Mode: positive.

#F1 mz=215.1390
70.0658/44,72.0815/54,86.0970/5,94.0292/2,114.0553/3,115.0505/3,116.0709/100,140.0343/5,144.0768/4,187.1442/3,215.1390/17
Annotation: Neutral formula C10H18N2O3 ([M+H]+); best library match Valylproline, SMILES C(=O)(C(N)C(C)C)N1CCCC1C(=O)O. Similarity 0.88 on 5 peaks. RT = 3.0 min.
Assigned peaks: 70.0658: C4H8N+ pyrrolinium (proline/pyrrolidine immonium) | 72.0815: C4H10N+ valine immonium | 86.0970: C5H12N+ | 116.0709: C5H10NO2+ | 215.1390: precursor

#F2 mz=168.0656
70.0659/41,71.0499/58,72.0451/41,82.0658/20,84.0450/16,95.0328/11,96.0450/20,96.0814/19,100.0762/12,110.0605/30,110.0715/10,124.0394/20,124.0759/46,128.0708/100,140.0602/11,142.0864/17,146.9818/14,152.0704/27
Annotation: Ion formula C8H10NO3+; adduct and structure open. RT = 3.0 min.
Assigned peaks: 70.0659: C4H8N+ | 71.0499: C4H7O+ | 72.0451: C3H6NO+ | 82.0658: C5H8N+ | 84.0450: C4H6NO+ | 96.0450: C5H6NO+ | 96.0814: C6H10N+ | 110.0605: C6H8NO+ | 124.0394: C6H6NO2+ | 124.0759: C7H10NO+

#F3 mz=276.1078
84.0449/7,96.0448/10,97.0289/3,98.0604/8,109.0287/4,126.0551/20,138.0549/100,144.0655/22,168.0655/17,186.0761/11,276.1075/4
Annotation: Ion formula C11H18NO7+; adduct and structure open. RT = 3.0 min.
Assigned peaks: 84.0449: C4H6NO+ | 96.0448: C5H6NO+ | 98.0604: C5H8NO+ | 126.0551: C6H8NO2+ | 138.0549: C7H8NO2+ | 144.0655: C6H10NO3+ | 168.0655: C8H10NO3+ | 186.0761: C8H12NO4+ | 276.1075: precursor

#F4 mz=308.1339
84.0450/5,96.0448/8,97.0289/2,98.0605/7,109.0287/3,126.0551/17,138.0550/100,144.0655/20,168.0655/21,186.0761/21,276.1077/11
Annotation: C12H22NO8+; most likely C12H21NO8 as [M+H]+. No structure assigned. RT = 3.0 min.
Assigned peaks: 84.0450: C4H6NO+ | 96.0448: C5H6NO+ | 98.0605: C5H8NO+ | 126.0551: C6H8NO2+ | 138.0550: C7H8NO2+ | 144.0655: C6H10NO3+ | 168.0655: C8H10NO3+ | 186.0761: C8H12NO4+ | 276.1077: C11H18NO7+
Possible structures for C12H21NO8 [M+H]+ (probability): COC1OC(CO)C(O)C(OC(C)C(=O)O)C1NC(C)=O 0.47 | other 0.53

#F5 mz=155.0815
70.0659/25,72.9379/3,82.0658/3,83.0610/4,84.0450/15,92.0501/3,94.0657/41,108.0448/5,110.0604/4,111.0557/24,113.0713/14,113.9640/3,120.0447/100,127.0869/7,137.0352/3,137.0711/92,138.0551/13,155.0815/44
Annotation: Ion formula C7H11N2O2+; adduct and structure open. RT = 3.1 min.
Assigned peaks: 70.0659: C4H8N+ | 83.0610: C4H7N2+ | 84.0450: C4H6NO+ | 94.0657: C6H8N+ | 108.0448: C6H6NO+ | 110.0604: C6H8NO+ | 111.0557: C5H7N2O+ | 113.0713: C5H9N2O+ | 120.0447: C7H6NO+ | 127.0869: C6H11N2O+ | 137.0711: C7H9N2O+ | 138.0551: C7H8NO2+ | 155.0815: precursor

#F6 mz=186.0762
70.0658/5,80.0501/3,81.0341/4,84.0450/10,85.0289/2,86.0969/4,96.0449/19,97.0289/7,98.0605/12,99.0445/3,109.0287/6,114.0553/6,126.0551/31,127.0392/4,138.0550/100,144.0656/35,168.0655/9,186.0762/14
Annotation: Ion formula C8H12NO4+; adduct and structure open. RT = 3.1 min.
Assigned peaks: 70.0658: C4H8N+ | 81.0341: C5H5O+ | 84.0450: C4H6NO+ | 96.0449: C5H6NO+ | 97.0289: C5H5O2+ | 98.0605: C5H8NO+ | 109.0287: C6H5O2+ | 114.0553: C5H8NO2+ | 126.0551: C6H8NO2+ | 138.0550: C7H8NO2+ | 144.0656: C6H10NO3+ | 168.0655: C8H10NO3+ | 186.0762: precursor
Possible structures (probability): N-acetylglucosamine, CC(=O)NC1C(O)OC(CO)C(O)C1O as [M+H-2H2O]+ 0.30 | N-Acetyl-D-Mannosamine, CC(=O)NC(C=O)C(O)C(O)C(O)CO as [M+H-2H2O]+ 0.13 | CC(=O)NC1C2OCC(O2)C(O)C1O as [M+H-H2O]+ 0.09 | 2-Acetamidoglucal, CC(=O)NC1=COC(CO)C(O)C1O as [M+H-H2O]+ 0.08 | CC(=O)NC1=CC(O)C(CO)OC1O as [M+H-H2O]+ 0.06 | other 0.34

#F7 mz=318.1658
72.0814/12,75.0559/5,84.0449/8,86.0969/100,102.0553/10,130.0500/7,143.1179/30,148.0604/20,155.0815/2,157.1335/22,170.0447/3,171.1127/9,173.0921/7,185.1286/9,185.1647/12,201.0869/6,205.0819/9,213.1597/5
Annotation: C13H24N3O6+; most likely C13H23N3O6 as [M+H]+. No structure assigned. RT = 3.1 min.
Assigned peaks: 72.0814: C4H10N+ | 75.0559: C2H7N2O+ | 84.0449: C4H6NO+ | 86.0969: C5H12N+ | 102.0553: C4H8NO2+ | 130.0500: C5H8NO3+ | 143.1179: C7H15N2O+ | 148.0604: C5H10NO4+ | 157.1335: C8H17N2O+ | 171.1127: C8H15N2O2+ | 173.0921: C7H13N2O3+ | 185.1286: C9H17N2O2+ | 185.1647: C10H21N2O+ | 201.0869: C8H13N2O4+ | 205.0819: C7H13N2O5+ | 213.1597: C11H21N2O2+

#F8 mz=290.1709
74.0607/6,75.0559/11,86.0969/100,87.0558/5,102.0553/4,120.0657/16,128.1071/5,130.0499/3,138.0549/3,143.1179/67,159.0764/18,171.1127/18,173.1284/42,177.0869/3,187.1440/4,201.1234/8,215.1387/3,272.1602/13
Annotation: C12H24N3O5+; most likely C12H23N3O5 as [M+H]+. No structure assigned. RT = 3.2 min.
Assigned peaks: 74.0607: C3H8NO+ | 75.0559: C2H7N2O+ | 86.0969: C5H12N+ | 87.0558: C3H7N2O+ | 102.0553: C4H8NO2+ | 120.0657: C4H10NO3+ | 128.1071: C7H14NO+ | 143.1179: C7H15N2O+ | 159.0764: C6H11N2O3+ | 171.1127: C8H15N2O2+ | 173.1284: C8H17N2O2+ | 187.1440: C9H19N2O2+ | 201.1234: C9H17N2O3+ | 272.1602: C12H22N3O4+
Possible structures for C12H23N3O5 [M+H]+ (probability): Leu-Ser-Ala, CC(C)CC(N)C(=O)NC(CO)C(=O)NC(C)C(=O)O 0.08 | Ser-Leu-Ala, CC(C)CC(NC(=O)C(N)CO)C(=O)NC(C)C(=O)O 0.07 | Gly-Leu-Thr, CC(C)CC(NC(=O)CN)C(=O)NC(C(=O)O)C(C)O 0.06 | other 0.79

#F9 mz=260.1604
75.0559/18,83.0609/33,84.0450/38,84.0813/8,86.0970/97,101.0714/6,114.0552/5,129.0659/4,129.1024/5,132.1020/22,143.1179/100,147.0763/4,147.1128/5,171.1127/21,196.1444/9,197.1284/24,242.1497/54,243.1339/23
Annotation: C11H22N3O4+; most likely C11H21N3O4 as [M+H]+. No structure assigned. RT = 3.2 min.
Assigned peaks: 75.0559: C2H7N2O+ | 83.0609: C4H7N2+ | 84.0450: C4H6NO+ | 84.0813: C5H10N+ | 86.0970: C5H12N+ | 101.0714: C4H9N2O+ | 114.0552: C5H8NO2+ | 129.0659: C5H9N2O2+ | 129.1024: C6H13N2O+ | 132.1020: C6H14NO2+ | 143.1179: C7H15N2O+ | 147.0763: C5H11N2O3+ | 147.1128: C6H15N2O2+ | 171.1127: C8H15N2O2+ | 196.1444: C10H18N3O+ | 197.1284: C10H17N2O2+ | 242.1497: C11H20N3O3+ | 243.1339: C11H19N2O4+
Possible structures for C11H21N3O4 [M+H]+ (probability): Gln-Ile, CCC(C)C(NC(=O)C(N)CCC(N)=O)C(=O)O 0.13 | Gln-Leu, CC(C)CC(NC(=O)C(N)CCC(N)=O)C(=O)O 0.04 | other 0.83

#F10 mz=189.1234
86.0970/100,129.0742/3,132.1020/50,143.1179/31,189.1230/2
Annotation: C8H17N2O3+; most likely C8H16N2O3 as [M+H]+. No structure assigned. Likely class: Carboxylic acids and derivatives. RT = 3.2 min.
Assigned peaks: 86.0970: C5H12N+ | 132.1020: C6H14NO2+ | 143.1179: C7H15N2O+ | 189.1230: precursor
Possible structures for C8H16N2O3 [M+H]+ (probability): Gly-Ile, CCC(C)C(NC(=O)CN)C(=O)O 0.16 | Gly-Leu, CC(C)CC(NC(=O)CN)C(=O)O 0.12 | other 0.72

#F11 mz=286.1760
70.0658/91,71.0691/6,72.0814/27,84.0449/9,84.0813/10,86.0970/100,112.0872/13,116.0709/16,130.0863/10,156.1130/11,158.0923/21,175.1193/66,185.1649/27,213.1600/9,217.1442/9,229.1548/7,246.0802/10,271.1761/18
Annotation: C13H24N3O4+; most likely C13H23N3O4 as [M+H]+. No structure assigned. RT = 3.3 min.
Assigned peaks: 70.0658: C4H8N+ | 72.0814: C4H10N+ | 84.0449: C4H6NO+ | 84.0813: C5H10N+ | 86.0970: C5H12N+ | 112.0872: C5H10N3+ | 116.0709: C5H10NO2+ | 130.0863: C6H12NO2+ | 156.1130: C7H14N3O+ | 158.0923: C6H12N3O2+ | 185.1649: C10H21N2O+ | 213.1600: C11H21N2O2+ | 217.1442: C11H21O4+ | 229.1548: C11H21N2O3+

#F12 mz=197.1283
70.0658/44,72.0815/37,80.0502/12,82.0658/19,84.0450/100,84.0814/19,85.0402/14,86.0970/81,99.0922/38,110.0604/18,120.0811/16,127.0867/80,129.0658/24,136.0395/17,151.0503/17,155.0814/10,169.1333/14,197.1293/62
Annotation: Ion formula C10H17N2O2+; adduct and structure open. RT = 3.3 min.
Assigned peaks: 70.0658: C4H8N+ | 72.0815: C4H10N+ | 80.0502: C5H6N+ | 82.0658: C5H8N+ | 84.0450: C4H6NO+ | 84.0814: C5H10N+ | 85.0402: C3H5N2O+ | 86.0970: C5H12N+ | 99.0922: C5H11N2+ | 110.0604: C6H8NO+ | 120.0811: C8H10N+ | 127.0867: C6H11N2O+ | 129.0658: C5H9N2O2+ | 155.0814: C7H11N2O2+ | 169.1333: C9H17N2O+ | 197.1293: precursor

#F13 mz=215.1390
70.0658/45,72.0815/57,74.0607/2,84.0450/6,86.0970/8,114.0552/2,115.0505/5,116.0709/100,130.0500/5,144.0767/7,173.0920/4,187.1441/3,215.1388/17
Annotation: Formula C10H18N2O3, ion [M+H]+. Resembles Valylproline (C1CCC(C(=O)O)N1C(=O)C(N)C(C)C) but not peak for peak; possibly an isomer. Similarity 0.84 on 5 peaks. RT = 3.4 min.
Assigned peaks: 70.0658: C4H8N+ | 72.0815: C4H10N+ | 74.0607: C3H8NO+ | 84.0450: C4H6NO+ | 86.0970: C5H12N+ | 116.0709: C5H10NO2+ | 215.1388: precursor

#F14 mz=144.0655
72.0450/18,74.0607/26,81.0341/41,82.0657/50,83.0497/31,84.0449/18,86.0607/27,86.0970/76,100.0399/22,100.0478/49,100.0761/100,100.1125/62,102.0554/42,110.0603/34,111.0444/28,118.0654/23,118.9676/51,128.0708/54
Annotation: Ion formula C6H10NO3+; adduct and structure open. RT = 3.4 min.
Assigned peaks: 72.0450: C3H6NO+ | 74.0607: C3H8NO+ | 81.0341: C5H5O+ | 82.0657: C5H8N+ | 83.0497: C5H7O+ | 84.0449: C4H6NO+ | 86.0607: C4H8NO+ | 100.0399: C4H6NO2+ | 100.0761: C5H10NO+ | 102.0554: C4H8NO2+

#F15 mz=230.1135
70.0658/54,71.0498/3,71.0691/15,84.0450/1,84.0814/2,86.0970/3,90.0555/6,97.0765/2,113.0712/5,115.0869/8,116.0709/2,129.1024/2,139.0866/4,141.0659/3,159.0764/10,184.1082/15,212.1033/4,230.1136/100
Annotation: Ion formula C9H16N3O4+; adduct and structure open. RT = 3.5 min.
Assigned peaks: 70.0658: C4H8N+ | 71.0498: C4H7O+ | 86.0970: C5H12N+ | 90.0555: C3H8NO2+ | 97.0765: C5H9N2+ | 113.0712: C5H9N2O+ | 115.0869: C5H11N2O+ | 139.0866: C7H11N2O+ | 141.0659: C6H9N2O2+ | 159.0764: C6H11N2O3+ | 184.1082: C8H14N3O2+ | 212.1033: C9H14N3O3+ | 230.1136: precursor

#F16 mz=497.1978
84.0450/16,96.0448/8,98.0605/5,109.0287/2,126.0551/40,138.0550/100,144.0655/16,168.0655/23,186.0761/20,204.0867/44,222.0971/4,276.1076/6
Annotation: Putatively (NAG)(NAM)-None (C19H32N2O13, [M+H]+): CC(=O)NC1C(OC2C(CO)OC(O)C(NC(C)=O)C2OC(C)C(=O)O)OC(CO)C(O)C1O. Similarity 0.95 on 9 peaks. RT = 3.5 min.
Assigned peaks: 84.0450: C4H6NO+ | 98.0605: C5H8NO+ | 126.0551: C6H8NO2+ | 138.0550: C7H8NO2+ | 144.0655: C6H10NO3+ | 168.0655: C8H10NO3+ | 186.0761: C8H12NO4+ | 204.0867: C8H14NO5+ HexNAc oxonium | 276.1076: C11H18NO7+

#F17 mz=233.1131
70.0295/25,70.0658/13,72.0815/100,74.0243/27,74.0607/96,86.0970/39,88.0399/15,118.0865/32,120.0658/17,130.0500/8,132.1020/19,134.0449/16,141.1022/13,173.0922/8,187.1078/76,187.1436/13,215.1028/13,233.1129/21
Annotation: C9H17N2O5+; most likely C9H16N2O5 as [M+H]+. No structure assigned. RT = 3.6 min.
Assigned peaks: 70.0295: C3H4NO+ | 70.0658: C4H8N+ | 72.0815: C4H10N+ | 74.0243: C2H4NO2+ | 74.0607: C3H8NO+ | 86.0970: C5H12N+ | 88.0399: C3H6NO2+ | 118.0865: C5H12NO2+ | 120.0658: C4H10NO3+ | 130.0500: C5H8NO3+ | 132.1020: C6H14NO2+ | 134.0449: C4H8NO4+ | 141.1022: C7H13N2O+ | 173.0922: C7H13N2O3+ | 187.1078: C8H15N2O3+ | 215.1028: C9H15N2O4+ | 233.1129: precursor

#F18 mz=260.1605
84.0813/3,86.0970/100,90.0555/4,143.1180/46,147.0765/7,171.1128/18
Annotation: C11H22N3O4+; most likely C11H21N3O4 as [M+H]+. No structure assigned. RT = 3.6 min.
Assigned peaks: 86.0970: C5H12N+ | 90.0555: C3H8NO2+ | 143.1180: C7H15N2O+ | 147.0765: C5H11N2O3+ | 171.1128: C8H15N2O2+
Possible structures for C11H21N3O4 [M+H]+ (probability): Gly-Ile-Ala, CCC(C)C(NC(=O)CN)C(=O)NC(C)C(=O)O 0.22 | Gly-Leu-Ala, CC(C)CC(NC(=O)CN)C(=O)NC(C)C(=O)O 0.06 | Gly-Ala-Ile, CCC(C)C(NC(=O)C(C)NC(=O)CN)C(=O)O 0.05 | other 0.67

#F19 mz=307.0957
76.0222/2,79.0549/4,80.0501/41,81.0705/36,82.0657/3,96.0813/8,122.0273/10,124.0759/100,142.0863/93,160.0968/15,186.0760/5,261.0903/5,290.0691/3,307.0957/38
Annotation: C11H19N2O6S+; most likely C11H18N2O6S as [M+H]+. No structure assigned. RT = 3.6 min.
Assigned peaks: 79.0549: C6H7+ | 80.0501: C5H6N+ | 81.0705: C6H9+ | 96.0813: C6H10N+ | 122.0273: C3H8NO2S+ | 124.0759: C7H10NO+ | 142.0863: C7H12NO2+ | 160.0968: C7H14NO3+ | 186.0760: C8H12NO4+ | 261.0903: C10H17N2O4S+ | 307.0957: precursor

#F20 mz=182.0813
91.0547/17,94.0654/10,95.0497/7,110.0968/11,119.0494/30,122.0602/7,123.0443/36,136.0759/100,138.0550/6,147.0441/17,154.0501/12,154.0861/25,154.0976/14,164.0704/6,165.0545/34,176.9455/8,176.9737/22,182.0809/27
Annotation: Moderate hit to Tyrosine, NC(Cc1ccc(O)cc1)C(=O)O; C9H11NO3 as [M+H]+. The formula is firmer than the structure. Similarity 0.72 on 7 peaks. RT = 3.7 min.
Assigned peaks: 91.0547: C7H7+ | 95.0497: C6H7O+ | 119.0494: C8H7O+ | 123.0443: C7H7O2+ | 136.0759: C8H10NO+ | 147.0441: C9H7O2+ | 165.0545: C9H9O3+ | 182.0809: precursor

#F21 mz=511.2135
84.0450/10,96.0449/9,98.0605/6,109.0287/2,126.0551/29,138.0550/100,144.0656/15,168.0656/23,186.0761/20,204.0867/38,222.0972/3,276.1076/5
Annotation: Ion formula C20H35N2O13+; adduct and structure open. RT = 3.7 min.
Assigned peaks: 84.0450: C4H6NO+ | 96.0449: C5H6NO+ | 98.0605: C5H8NO+ | 126.0551: C6H8NO2+ | 138.0550: C7H8NO2+ | 144.0656: C6H10NO3+ | 168.0656: C8H10NO3+ | 186.0761: C8H12NO4+ | 204.0867: C8H14NO5+ | 276.1076: C11H18NO7+

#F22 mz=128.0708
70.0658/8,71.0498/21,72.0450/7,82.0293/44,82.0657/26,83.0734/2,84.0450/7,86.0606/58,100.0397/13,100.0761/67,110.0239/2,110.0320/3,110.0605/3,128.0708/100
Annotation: Ion formula C6H10NO2+; adduct and structure open. RT = 3.7 min.
Assigned peaks: 70.0658: C4H8N+ | 71.0498: C4H7O+ | 72.0450: C3H6NO+ | 82.0293: C4H4NO+ | 82.0657: C5H8N+ | 84.0450: C4H6NO+ | 86.0606: C4H8NO+ | 100.0397: C4H6NO2+ | 100.0761: C5H10NO+ | 110.0605: C6H8NO+ | 128.0708: precursor

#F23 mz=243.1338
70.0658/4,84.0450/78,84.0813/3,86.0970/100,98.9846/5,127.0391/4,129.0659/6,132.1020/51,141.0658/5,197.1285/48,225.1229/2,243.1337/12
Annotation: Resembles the [M+H]+ spectrum of Pyroglutamylvaline (CC(C)C(NC(=O)C1CCC(=O)N1)C(=O)O, m/z 229.1183); the precursor differs by +CH2. Formula C11H18N2O4, [M+H]+. Likely change: one more CH2 (methylated form or homolog). The scaffold is a hypothesis. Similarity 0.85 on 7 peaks. RT = 3.8 min.
Assigned peaks: 70.0658: C4H8N+ | 84.0450: C4H6NO+ | 84.0813: C5H10N+ | 86.0970: C5H12N+ | 129.0659: C5H9N2O2+ | 132.1020: C6H14NO2+ | 197.1285: C10H17N2O2+ | 225.1229: C11H17N2O3+ | 243.1337: precursor

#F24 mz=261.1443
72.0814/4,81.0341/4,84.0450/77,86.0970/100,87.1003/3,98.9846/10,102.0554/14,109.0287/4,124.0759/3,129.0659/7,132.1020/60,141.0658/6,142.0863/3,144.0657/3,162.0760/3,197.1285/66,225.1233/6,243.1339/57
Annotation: C11H21N2O5+; most likely C11H20N2O5 as [M+H]+. No structure assigned. RT = 3.8 min.
Assigned peaks: 81.0341: C5H5O+ | 84.0450: C4H6NO+ | 86.0970: C5H12N+ | 102.0554: C4H8NO2+ | 109.0287: C6H5O2+ | 129.0659: C5H9N2O2+ | 132.1020: C6H14NO2+ | 141.0658: C6H9N2O2+ | 197.1285: C10H17N2O2+ | 225.1233: C11H17N2O3+ | 243.1339: C11H19N2O4+
Possible structures for C11H20N2O5 [M+H]+ (probability): glutamylisoleucine, CCC(C)C(NC(=O)C(N)CCC(=O)O)C(=O)O 0.43 | Glu-Leu, CC(C)CC(NC(=O)C(N)CCC(=O)O)C(=O)O 0.03 | gamma-Glu-Ile, CCC(C)C(NC(=O)CCC(N)C(=O)O)C(=O)O 0.03 | other 0.51

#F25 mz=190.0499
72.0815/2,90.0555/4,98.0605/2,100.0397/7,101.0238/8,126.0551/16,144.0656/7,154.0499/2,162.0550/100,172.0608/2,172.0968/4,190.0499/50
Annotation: C10H8NO3+; most likely C10H7NO3 as [M+H]+. No structure assigned. RT = 3.9 min.
Assigned peaks: 101.0238: C4H5O3+ | 162.0550: C9H8NO2+ | 190.0499: precursor
Possible structures for C10H7NO3 [M+H]+ (probability): Kynurenic acid, O=C(O)c1cc(=O)c2ccccc2[nH]1 0.30 | 8-hydroxy-2-quinolinecarboxylic acid, O=C(O)c1ccc2cccc(O)c2n1 0.05 | other 0.65

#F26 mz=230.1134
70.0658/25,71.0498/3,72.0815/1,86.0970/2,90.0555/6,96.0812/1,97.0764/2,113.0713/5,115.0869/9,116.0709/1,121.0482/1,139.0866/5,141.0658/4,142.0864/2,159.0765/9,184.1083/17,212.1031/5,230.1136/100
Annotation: Ion formula C9H16N3O4+; adduct and structure open. RT = 3.9 min.
Assigned peaks: 70.0658: C4H8N+ | 71.0498: C4H7O+ | 72.0815: C4H10N+ | 86.0970: C5H12N+ | 90.0555: C3H8NO2+ | 96.0812: C6H10N+ | 97.0764: C5H9N2+ | 113.0713: C5H9N2O+ | 115.0869: C5H11N2O+ | 116.0709: C5H10NO2+ | 139.0866: C7H11N2O+ | 141.0658: C6H9N2O2+ | 142.0864: C7H12NO2+ | 159.0765: C6H11N2O3+ | 184.1083: C8H14N3O2+ | 212.1031: C9H14N3O3+ | 230.1136: precursor

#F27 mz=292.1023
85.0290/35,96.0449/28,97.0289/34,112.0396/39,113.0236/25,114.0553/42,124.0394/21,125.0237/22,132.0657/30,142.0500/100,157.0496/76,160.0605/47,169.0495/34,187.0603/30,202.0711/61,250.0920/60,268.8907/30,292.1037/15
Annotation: Ion formula C11H18NO8+; adduct and structure open. RT = 4.0 min.
Assigned peaks: 85.0290: C4H5O2+ | 96.0449: C5H6NO+ | 97.0289: C5H5O2+ | 112.0396: C5H6NO2+ | 113.0236: C5H5O3+ | 114.0553: C5H8NO2+ | 124.0394: C6H6NO2+ | 125.0237: C6H5O3+ | 132.0657: C5H10NO3+ | 142.0500: C6H8NO3+ | 157.0496: C7H9O4+ | 160.0605: C6H10NO4+ | 169.0495: C8H9O4+ | 187.0603: C8H11O5+ | 202.0711: C8H12NO5+ | 250.0920: C9H16NO7+ | 292.1037: precursor

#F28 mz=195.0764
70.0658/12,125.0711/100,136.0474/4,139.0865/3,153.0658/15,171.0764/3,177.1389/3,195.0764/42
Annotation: Ion formula C9H11N2O3+; adduct and structure open. RT = 4.0 min.
Assigned peaks: 70.0658: C4H8N+ | 125.0711: C6H9N2O+ | 153.0658: C7H9N2O2+ | 195.0764: precursor

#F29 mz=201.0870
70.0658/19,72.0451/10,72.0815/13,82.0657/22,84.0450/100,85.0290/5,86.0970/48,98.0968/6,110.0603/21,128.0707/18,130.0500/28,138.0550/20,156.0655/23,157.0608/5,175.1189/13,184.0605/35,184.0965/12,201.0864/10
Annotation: Ion formula C8H13N2O4+; adduct and structure open. Likely class: Carboxylic acids and derivatives. RT = 4.0 min.
Assigned peaks: 70.0658: C4H8N+ | 72.0451: C3H6NO+ | 72.0815: C4H10N+ | 82.0657: C5H8N+ | 84.0450: C4H6NO+ | 85.0290: C4H5O2+ | 86.0970: C5H12N+ | 98.0968: C6H12N+ | 110.0603: C6H8NO+ | 128.0707: C6H10NO2+ | 130.0500: C5H8NO3+ | 138.0550: C7H8NO2+ | 156.0655: C7H10NO3+ | 157.0608: C6H9N2O3+ | 184.0605: C8H10NO4+ | 201.0864: precursor

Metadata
Organism or sample type: Streptomyces clavuligerus
Instrument: Q Exactive
Genotype: nocE overexpression
Extract: methanol
Dataset: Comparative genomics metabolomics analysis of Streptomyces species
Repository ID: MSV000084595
